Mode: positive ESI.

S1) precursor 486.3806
486.385 100
475.336 2
336.195 2
331.946 2
325.294 4
325.272 3
267.080 2
237.165 6
237.155 3
236.149 17 C10H22NO5+
234.231 2
221.120 3
219.141 3
218.139 2 C10H20NO4+
162.115 3
156.041 2 C7H8O4+•
145.106 3
144.102 9 C7H14NO2+
135.117 2 C10H15+
111.120 2
111.085 2
109.103 5
103.039 2 C4H7O3+
100.113 7 C6H14N+
97.100 2
95.089 3
95.086 4 C7H11+
62.061 2 C2H8NO+
What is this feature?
Level 3: LDGTS 17:1 | C27H51NO6 | [M+H]+. RT = 551 s

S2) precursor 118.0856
118.087 100 C5H12NO2+ precursor
116.062 7
115.056 5
114.969 5
112.956 21
110.965 20
110.956 6
108.963 17
108.955 5
107.969 6
107.963 7
107.948 11
97.007 13
96.994 10
92.947 6
91.053 12
90.947 8
90.904 6
74.062 9
72.080 5 C4H10N+ (CH2O2 lost)
60.045 29 C2H6NO+ (C3H6O lost)
59.073 26
59.048 8
58.952 7
58.065 79 C3H8N+ (C2H4O2 lost)
56.966 5
55.054 9 C4H7+ (CH5NO2 lost)
Identity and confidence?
The ion is C5H12NO2+. Class: Carboxylic acids and derivatives. RT = 502 s

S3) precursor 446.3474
446.349 100 C24H48NO6+ precursor
412.829 1
285.239 5
282.933 1
237.160 2
237.152 1
236.172 2
236.150 14 C10H22NO5+
211.205 1 C14H27O+
206.027 1
203.189 1
193.192 1
172.060 1 C7H10NO4+
157.101 1 C12H13+
144.101 10
123.114 1
121.052 1
111.042 1
109.102 2
101.113 1
100.112 11 C6H14N+
95.085 3 C7H11+
87.047 1
86.095 1
85.029 1 C4H5O2+
81.069 1 C6H9+
71.086 2 C5H11+
57.069 1 C4H9+
Identity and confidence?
Lipid: LDGTS 14:0 (C24H47NO6, [M+H]+). RT = 530 s

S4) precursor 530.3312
352.259 19 C21H36O4+•
351.251 63 C21H35O4+ (C6H13NO5 lost)
260.217 14
259.204 100 C18H27O+
241.195 51 C18H25+
231.214 11
185.134 15
175.149 27
173.137 13
173.132 13 C13H17+
171.117 18 C13H15+
163.111 11 C11H15O+
161.132 36 C12H17+
159.117 14 C12H15+
157.101 15 C12H13+
149.131 21
147.116 26
135.117 18 C10H15+
133.100 16 C10H13+
131.086 8 C10H11+
121.102 20 C9H13+
119.088 20
109.101 22 C8H13+
107.086 12 C8H11+
105.070 19 C8H9+
95.086 13 C7H11+
93.069 17 C7H9+
81.070 15 C6H9+
Identity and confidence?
Ion C27H48NO9+, likely [M+NH4]+ of C27H44O9; structure open. RT = 548 s

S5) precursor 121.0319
121.032 67 C4H9O2S+ precursor
106.010 2
103.020 4
87.998 3
63.026 11 C2H7S+ (C2H2O2 lost)
62.018 100
61.011 42 C2H5S+ (C2H4O2 lost)
47.998 2
46.995 52 CH3S+ (C3H6O2 lost)
45.987 17
44.980 11 CHS+ (C3H8O2 lost)
Best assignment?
The ion is C4H9O2S+. Class: Carboxylic acids and derivatives. RT = 45 s

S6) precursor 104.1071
104.107 100 C5H14NO+ precursor
102.128 4
74.096 3
64.017 1
63.082 1
61.083 1
61.063 3
60.081 38 C3H10N+ (C2H4O lost)
59.073 11
58.065 14 C3H8N+ (C2H6O lost)
56.967 2
56.919 2
56.050 1
47.977 2
45.058 4
45.034 22 C2H5O+ (C3H9N lost)
45.026 4
45.013 1
44.989 1
44.919 3
Annotation?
Formula C5H14NO, ion [M]+. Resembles Choline (OCC[N+](C)(C)C) but not peak for peak; possibly an isomer. (Organic nitrogen compounds > Organonitrogen compounds). RT = 43 s

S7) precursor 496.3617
496.364 100 C28H50NO6+ precursor
431.846 2
424.058 2
418.989 1
399.827 2
349.126 1
335.255 2
237.158 2
236.149 14 C10H22NO5+
218.143 2
162.122 1
160.125 2 C12H16+•
144.103 7 C7H14NO2+
141.060 2
135.119 1
131.084 1
121.103 1
119.087 3
111.082 1
107.084 2
100.113 8 C6H14N+
95.085 2 C7H11+
93.070 3 C7H9+
91.056 2
81.069 2 C6H9+
79.054 2 C6H7+
67.055 1 C5H7+
55.018 2 C3H3O+
Which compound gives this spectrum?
Fragments are those of a lyso-DGTS or lyso-DGTA betaine lipid. Mass fits LDGTS 18:3, C28H49NO6, as [M+H]+. RT = 536 s

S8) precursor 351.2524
351.252 36 C21H35O4+ precursor
259.205 100 C18H27O+ (C3H8O3 lost)
241.207 25
241.195 52 C18H25+ (C3H10O4 lost)
182.130 20
175.149 57
173.135 30
171.116 47 C13H15+ (C8H20O4 lost)
161.133 53 C12H17+ (C9H18O4 lost)
159.116 29 C12H15+ (C9H20O4 lost)
149.131 19
147.116 40
145.102 32 C11H13+
143.085 35
135.116 30
133.100 39
131.087 32
129.070 23 C10H9+
123.114 23
121.101 29 C9H13+
117.072 27
107.086 45 C8H11+
105.070 97 C8H9+
95.087 27
93.070 41 C7H9+
91.054 67 C7H7+
83.089 24
81.069 27 C6H9+
Identity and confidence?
The ion is C21H35O4+. RT = 545 s

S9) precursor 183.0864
147.071 2
147.067 2
129.054 12 C6H9O3+ (3 H2O lost)
121.031 9
117.054 4 C5H9O3+ (CH6O3 lost)
111.044 28 C6H7O2+ (H8O4 lost)
103.039 10 C4H7O3+ (C2H8O3 lost)
99.044 25 C5H7O2+ (CH8O4 lost)
91.054 2
91.038 4
88.049 3
87.044 13 C4H7O2+ (C2H8O4 lost)
85.029 49 C4H5O2+ (C2H10O4 lost)
84.052 2
83.049 50 C5H7O+ (CH8O5 lost)
81.033 5 C5H5O+ (CH10O5 lost)
73.029 4 C3H5O2+ (C3H10O4 lost)
71.049 6 C4H7O+ (C2H8O5 lost)
70.037 3
69.034 100 C4H5O+ (C2H10O5 lost)
61.029 30 C2H5O2+ (C4H10O4 lost)
57.034 43 C3H5O+ (C3H10O5 lost)
55.054 27 C4H7+ (C2H8O6 lost)
55.018 7 C3H3O+ (C3H12O5 lost)
53.039 9 C4H5+ (C2H10O6 lost)
45.034 14
Annotation?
Tentative: Mannitol (C6H14O6, [M+H]+), OCC(O)C(O)C(O)C(O)CO, or a close isomer. (Organic oxygen compounds > Organooxygen compounds). RT = 46 s

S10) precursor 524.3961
524.395 100 C30H54NO6+ precursor
522.395 4
522.346 1
482.239 1
481.267 1
481.245 1
481.222 1
449.400 1 C29H53O3+ (CHNO3 lost)
363.295 1
362.292 1
237.157 1
236.151 12
235.017 1
177.169 1
171.125 1
163.151 1
145.109 1
144.102 7 C7H14NO2+
121.106 1
121.101 1 C9H13+
117.069 1
107.090 2
101.118 1
100.112 5 C6H14N+
95.086 2 C7H11+
93.071 1 C7H9+
81.070 1 C6H9+
60.081 1
Identity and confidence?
lyso-DGTS or lyso-DGTA betaine lipid; LDGTS 20:3; C30H53NO6; [M+H]+. RT = 556 s

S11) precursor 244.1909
227.188 10
226.180 100 C13H24NO2+ (H2O lost)
198.187 29
182.162 11
181.180 11
181.161 19
180.176 50 C12H22N+ (CH2O2 + H2O lost)
173.133 21 C13H17+ (H9NO3 lost)
163.148 39 C12H19+ (CH7NO3 lost)
154.075 11
131.087 13
125.097 9 C8H13O+ (C5H13NO2 lost)
121.102 11 C9H13+ (C4H13NO3 lost)
120.081 27 C8H10N+ (C5H16O3 lost)
114.090 16
111.079 12
107.086 25 C8H11+ (C5H15NO3 lost)
97.101 33 C7H13+ (C6H13NO3 lost)
97.065 24 C6H9O+ (C7H17NO2 lost)
95.085 37 C7H11+ (C6H15NO3 lost)
93.070 26 C7H9+ (C6H17NO3 lost)
86.060 11 C4H8NO+ (C9H18O2 lost)
83.087 27
81.069 33 C6H9+ (C7H17NO3 lost)
79.054 10 C6H7+ (C7H19NO3 lost)
70.064 12 C4H8N+ (C9H18O3 lost)
57.070 12 C4H9+ (C9H17NO3 lost)
55.055 20 C4H7+ (C9H19NO3 lost)
What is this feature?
Ion C13H26NO3+, likely [M+H]+ of C13H25NO3; structure open. Class: Fatty Acyls. RT = 465 s.
Possible structures for C13H25NO3 [M+H]+ (probability): 13-amino-13-oxotridecanoic acid, NC(=O)CCCCCCCCCCCC(=O)O (in silico) 21%; none of these 79%

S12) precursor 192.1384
192.139 21 C12H18NO+ precursor
152.030 2
120.052 6
119.049 100 C8H7O+ (C4H11N lost)
118.065 2
109.065 5 C7H9O+ (C5H9N lost)
100.075 4 C5H10NO+ (C7H8 lost)
92.058 2
91.054 40 C7H7+ (C5H11NO lost)
Identity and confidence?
The ion is C12H18NO+. Class: Benzene and substituted derivatives. RT = 481 s

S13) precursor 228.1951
204.030 9
193.160 15 C13H21O+ (H2O + NH3 lost)
184.890 9
181.951 21
175.150 8
167.976 10
160.065 12
149.069 12
136.049 15
135.990 9
133.101 8 C10H13+ (C3H13NO2 lost)
132.976 9
123.947 13
123.116 10
119.971 9
119.084 10
117.077 8
115.011 11
110.112 16
109.101 43 C8H13+ (C5H13NO2 lost)
97.102 26
96.090 10
95.086 100 C7H11+ (C6H15NO2 lost)
93.068 10
83.087 38
81.070 26 C6H9+ (C7H17NO2 lost)
79.056 17
55.053 9
Identity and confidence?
The ion is C13H26NO2+. RT = 506 s

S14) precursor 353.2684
335.254 7
262.228 15 C18H30O+•
261.222 100 C18H29O+ (C3H8O3 lost)
243.208 28
187.147 18
173.133 16 C13H17+ (C8H20O4 lost)
163.151 14
159.118 10
149.133 16 C11H17+
147.116 12 C11H15+
145.101 13 C11H13+
135.117 30 C10H15+
133.100 18
131.085 21 C10H11+
123.117 11 C9H15+
121.101 45 C9H13+
119.084 9
117.070 7 C9H9+
109.101 49 C8H13+
107.085 31 C8H11+
105.070 13 C8H9+
95.086 44 C7H11+
93.069 45 C7H9+
91.054 24 C7H7+
83.086 8 C6H11+
81.070 50 C6H9+
79.054 19 C6H7+
67.054 14 C5H7+
Best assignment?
The ion is C21H37O4+. Class: Fatty Acyls. RT = 561 s

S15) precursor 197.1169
197.116 36 C11H17O3+ precursor
180.112 12
179.107 96 C11H15O2+ (H2O lost)
162.099 7
161.096 35 C11H13O+ (2 H2O lost)
137.096 8 C9H13O+ (C2H4O2 lost)
135.118 39 C10H15+ (CH2O3 lost)
134.108 9
133.100 79 C10H13+ (CH2O2 + H2O lost)
123.119 8
121.065 7 C8H9O+ (C3H8O2 lost)
119.085 11 C9H11+ (C2H6O3 lost)
118.079 8
117.069 9 C9H9+ (C2H8O3 lost)
115.054 6 C9H7+ (C2H10O3 lost)
109.103 8
109.067 7
108.086 6
107.086 100 C8H11+ (C3H6O3 lost)
105.069 75 C8H9+ (C3H8O3 lost)
103.055 8 C8H7+ (C3H10O3 lost)
95.050 13 C6H7O+ (C5H10O2 lost)
93.069 31 C7H9+ (C4H8O3 lost)
92.058 7
91.054 65 C7H7+ (C4H10O3 lost)
81.070 12 C6H9+ (C5H8O3 lost)
79.054 14 C6H7+ (C5H10O3 lost)
77.038 6 C6H5+ (C5H12O3 lost)
What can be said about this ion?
Putatively Loliolide (C11H16O3, [M+H]+): CC1(C)CC(O)CC2(C)OC(=O)C=C12. (Organoheterocyclic compounds / Benzofurans). RT = 377 s

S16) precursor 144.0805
144.081 100 C10H10N+ precursor
142.065 4
129.059 1
129.044 1
128.060 2
128.050 2 C9H6N+ (CH4 lost)
127.055 2 C10H7+ (NH3 lost)
122.020 1
118.072 3
118.064 2
117.070 19 C9H9+ (HCN lost)
117.057 18 C8H7N+•
116.062 5 C9H8+•
116.049 1
115.054 30 C9H7+ (CH3N lost)
108.959 2
105.046 1
103.054 4 C8H7+ (C2H3N lost)
102.045 2
95.049 2
92.057 1
91.054 19 C7H7+ (C3H3N lost)
90.047 6 C7H6+•
89.039 8 C7H5+ (C3H5N lost)
77.038 1 C6H5+ (C4H5N lost)
66.033 1
65.039 1 C5H5+ (C5H5N lost)
51.023 1
Annotation?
The ion is C10H10N+. Class: Indoles and derivatives. RT = 123 s

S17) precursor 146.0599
138.993 9
138.032 9
136.053 16
131.959 10
125.988 11
125.965 12
125.957 9
122.974 13
122.036 9
122.019 11
121.969 9
120.958 8
120.086 15
120.019 7
118.065 100 C8H8N+ (CO lost)
117.056 42
117.012 7
109.064 7
108.956 9
101.026 11
99.095 6
97.006 19
91.054 94 C7H7+ (C2HNO lost)
90.044 15
89.038 7 C7H5+ (C2H3NO lost)
84.961 15
71.950 9
53.040 7
Best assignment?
The ion is C9H8NO+. RT = 389 s

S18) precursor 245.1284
245.125 5
229.106 11
228.101 50 C14H14NO2+ (NH3 lost)
217.105 9
217.071 4
216.102 100 C13H14NO2+ (CH3N lost)
198.096 5
198.090 4
183.096 4
182.096 11 C13H12N+ (CH5NO2 lost)
171.099 13
171.026 4
170.096 100 C12H12N+ (C2H5NO2 lost)
169.088 22 C12H11N+•
168.081 58 C12H10N+ (C2H7NO2 lost)
167.071 13
156.081 20 C11H10N+ (C3H7NO2 lost)
155.072 14 C11H9N+•
144.080 14 C10H10N+ (C4H7NO2 lost)
143.085 4
143.071 6
130.066 9 C9H8N+ (C5H9NO2 lost)
129.069 8 C10H9+ (C4H8N2O2 lost)
128.063 9
120.080 7 C8H10N+ (C6H7NO2 lost)
115.057 3
105.054 6
71.968 3
Best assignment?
Ion C14H17N2O2+, likely [M+H]+ of C14H16N2O2; structure open. RT = 344 s.
Possible structures for C14H16N2O2 [M+H]+ (probability): O=C(O)CCC1NCCc2c1[nH]c1ccccc21 49%; none of these 51%

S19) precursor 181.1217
181.123 100 C11H17O2+ precursor
164.116 7
163.110 37
157.060 6
145.100 15
139.074 15
136.120 10
135.117 75 C10H15+ (CH2O2 lost)
131.975 7
125.058 8
121.102 27 C9H13+ (C2H4O2 lost)
121.065 12 C8H9O+ (C3H8O lost)
119.086 8 C9H11+ (C2H6O2 lost)
115.053 9
113.963 6
109.102 8 C8H13+ (C3H4O2 lost)
108.959 6
107.086 51 C8H11+ (C3H6O2 lost)
107.053 6
105.070 22 C8H9+ (C3H8O2 lost)
95.086 26 C7H11+ (C4H6O2 lost)
95.050 10 C6H7O+ (C5H10O lost)
93.069 31 C7H9+ (C4H8O2 lost)
91.054 49 C7H7+ (C4H10O2 lost)
81.070 14 C6H9+ (C5H8O2 lost)
79.054 12 C6H7+ (C5H10O2 lost)
77.039 9 C6H5+ (C5H12O2 lost)
59.048 6
Best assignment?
Ion C11H17O2+, likely [M+H]+ of C11H16O2; structure open. RT = 479 s.
Possible structures for C11H16O2 [M+H]+ (probability): Dihydroactinidiolide, CC1(C)CCCC2(C)OC(=O)C=C12 14%; none of these 86%

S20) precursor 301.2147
301.216 57 C20H29O2+ precursor
255.221 26
213.100 22
187.150 23
185.139 25
182.970 26
180.107 25
173.132 40 C13H17+ (C7H12O2 lost)
160.133 34
159.118 32
157.102 55 C12H13+ (C8H16O2 lost)
155.083 21
145.102 51
135.118 28
133.102 30 C10H13+ (C10H16O2 lost)
131.085 92 C10H11+ (C10H18O2 lost)
123.122 21
119.085 59 C9H11+ (C11H18O2 lost)
117.070 100 C9H9+ (C11H20O2 lost)
107.089 32
105.070 68 C8H9+ (C12H20O2 lost)
96.090 29
95.087 33 C7H11+
95.053 29
93.070 45 C7H9+
91.054 79 C7H7+
83.089 23
79.054 25 C6H7+
Best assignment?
The ion is C20H29O2+. RT = 568 s

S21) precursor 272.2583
272.258 100 C16H34NO2+ precursor
266.914 5
248.931 3
242.951 3
241.258 3
230.951 2
226.946 2
223.901 3
205.069 2
203.124 2
172.863 2
165.011 3
155.063 2
147.963 2
143.087 2
135.049 2
124.124 2
120.092 3
117.068 2
105.074 6
104.072 27 C4H10NO2+ (C12H24 lost)
104.060 3
102.970 2
98.976 2
91.054 4 C7H7+ (C9H27NO2 lost)
85.100 2
71.087 2 C5H11+
58.065 4 C3H8N+
Which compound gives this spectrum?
The ion is C16H34NO2+. Class: Carboxylic acids and derivatives. RT = 515 s.
Possible structures (probability): 2-(Dodecyldimethylammonio)acetate, CCCCCCCCCCCC[N+](C)(C)CC(=O)[O-] as [M+H]+ 47%; Dodecyl methacrylate, C=C(C)C(=O)OCCCCCCCCCCCC as [M+NH4]+ 6%; none of these 47%

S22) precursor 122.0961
106.074 11
105.070 100 C8H9+ (NH3 lost)
105.045 7
104.059 2
103.055 13
95.049 7
79.055 11 C6H7+ (C2H5N lost)
77.038 4 C6H5+ phenyl
53.038 4 C4H5+ (C4H7N lost)
Annotation?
Putatively Phenethylamine (C8H11N, [M+H]+): c1ccccc1CCN. Compound class: Benzenoids > Benzene and substituted derivatives. RT = 65 s

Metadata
Organism or sample type: Dictyotales
Instrument: UHPLC-ESI-MS qTof
Preparation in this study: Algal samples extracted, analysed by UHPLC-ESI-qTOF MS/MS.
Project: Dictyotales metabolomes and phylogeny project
